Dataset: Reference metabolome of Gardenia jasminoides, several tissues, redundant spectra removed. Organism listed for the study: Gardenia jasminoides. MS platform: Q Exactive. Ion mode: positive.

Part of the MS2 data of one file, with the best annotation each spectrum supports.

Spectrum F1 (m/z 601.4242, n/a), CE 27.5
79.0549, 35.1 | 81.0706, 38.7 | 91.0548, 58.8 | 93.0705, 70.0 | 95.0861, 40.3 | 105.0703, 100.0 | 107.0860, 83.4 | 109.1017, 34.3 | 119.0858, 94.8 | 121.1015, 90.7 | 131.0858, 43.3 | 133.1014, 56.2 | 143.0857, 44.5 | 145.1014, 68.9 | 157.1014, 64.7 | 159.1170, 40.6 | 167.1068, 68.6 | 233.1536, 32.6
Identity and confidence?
Ion formula C40H57O4+; adduct and structure open. Class: Prenol lipids.
Peak assignments: 79.0549 C6H7+; 81.0706 C6H9+; 91.0548 C7H7+; 93.0705 C7H9+; 95.0861 C7H11+; 105.0703 C8H9+; 107.0860 C8H11+; 109.1017 C8H13+; 119.0858 C9H11+; 121.1015 C9H13+; 131.0858 C10H11+; 133.1014 C10H13+; 143.0857 C11H11+; 145.1014 C11H13+; 157.1014 C12H13+; 159.1170 C12H15+; 167.1068 C10H15O2+; 233.1536 C15H21O2+

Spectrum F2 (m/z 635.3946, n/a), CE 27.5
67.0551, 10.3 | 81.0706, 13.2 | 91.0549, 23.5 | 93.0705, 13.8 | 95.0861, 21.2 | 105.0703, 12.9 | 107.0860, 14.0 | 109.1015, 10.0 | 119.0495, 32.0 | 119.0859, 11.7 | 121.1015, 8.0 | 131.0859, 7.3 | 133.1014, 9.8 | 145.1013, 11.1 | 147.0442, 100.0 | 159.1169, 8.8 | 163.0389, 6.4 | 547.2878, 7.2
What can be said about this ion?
Likely formula C39H54O7 ([M+H]+, ion C39H55O7+).
Possible structures for C39H54O7 [M+H]+ (probability): 3-O-trans-p-coumaroyltormentic acid, CC1CCC2(C(=O)O)CCC3(C)C(=CCC4C5(C)CC(O)C(OC(=O)C=Cc6ccc(O)cc6)C(C)(C)C5CCC43C)C2C1(C)O (17%); 3-O-Coumaroylarjunolic acid, CC1(C)CCC2(C(=O)O)CCC3(C)C(=CCC4C5(C)CC(O)C(OC(=O)C=Cc6ccc(O)cc6)C(C)(CO)C5CCC43C)C2C1 (4%); CC1(C)CCC2(C(=O)O)CCC3(C)C(=CCC4C5(C)CC(O)C(O)C(C)(COC(=O)C=Cc6ccc(O)cc6)C5CCC43C)C2C1 (4%); 3-O-Coumaroylasiatic acid, CC1CCC2(C(=O)O)CCC3(C)C(=CCC4C5(C)CC(O)C(OC(=O)C=Cc6ccc(O)cc6)C(C)(CO)C5CCC43C)C2C1C (3%); not listed (72%)
Peak assignments: 67.0551 C5H7+; 81.0706 C6H9+; 91.0549 C7H7+; 93.0705 C7H9+; 95.0861 C7H11+; 105.0703 C8H9+; 107.0860 C8H11+; 109.1015 C8H13+; 119.0495 C8H7O+; 119.0859 C9H11+; 121.1015 C9H13+; 131.0859 C10H11+; 133.1014 C10H13+; 145.1013 C11H13+; 147.0442 C9H7O2+; 159.1169 C12H15+; 163.0389 C9H7O3+

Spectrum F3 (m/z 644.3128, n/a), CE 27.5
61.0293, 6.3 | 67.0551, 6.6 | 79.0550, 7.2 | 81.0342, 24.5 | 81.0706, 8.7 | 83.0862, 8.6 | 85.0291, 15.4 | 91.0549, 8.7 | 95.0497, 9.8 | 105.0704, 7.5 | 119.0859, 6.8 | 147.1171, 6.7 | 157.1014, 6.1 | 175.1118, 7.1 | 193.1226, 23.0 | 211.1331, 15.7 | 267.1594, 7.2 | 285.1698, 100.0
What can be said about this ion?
Likely formula C27H46O16 ([M+NH4]+, ion C27H50NO16+).
Peak assignments: 61.0293 C2H5O2+; 67.0551 C5H7+; 79.0550 C6H7+; 81.0342 C5H5O+; 81.0706 C6H9+; 83.0862 C6H11+; 85.0291 C4H5O2+; 91.0549 C7H7+; 95.0497 C6H7O+; 105.0704 C8H9+; 119.0859 C9H11+; 147.1171 C11H15+; 157.1014 C12H13+; 175.1118 C12H15O+; 193.1226 C12H17O2+; 211.1331 C12H19O3+; 267.1594 C15H23O4+; 285.1698 C15H25O5+

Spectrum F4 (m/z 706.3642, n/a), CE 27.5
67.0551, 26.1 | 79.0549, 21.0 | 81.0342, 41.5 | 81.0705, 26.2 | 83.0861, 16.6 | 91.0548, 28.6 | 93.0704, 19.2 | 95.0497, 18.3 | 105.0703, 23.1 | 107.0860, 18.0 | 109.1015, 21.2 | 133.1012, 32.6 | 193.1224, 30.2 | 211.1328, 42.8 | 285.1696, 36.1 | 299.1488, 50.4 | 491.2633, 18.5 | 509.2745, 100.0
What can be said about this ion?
Likely formula C33H52O15 ([M+NH4]+, ion C33H56NO15+).
Peak assignments: 67.0551 C5H7+; 79.0549 C6H7+; 81.0342 C5H5O+; 81.0705 C6H9+; 83.0861 C6H11+; 91.0548 C7H7+; 93.0704 C7H9+; 95.0497 C6H7O+; 105.0703 C8H9+; 107.0860 C8H11+; 109.1015 C8H13+; 133.1012 C10H13+; 193.1224 C12H17O2+; 211.1328 C12H19O3+; 285.1696 C15H25O5+; 299.1488 C15H23O6+; 509.2745 C27H41O9+
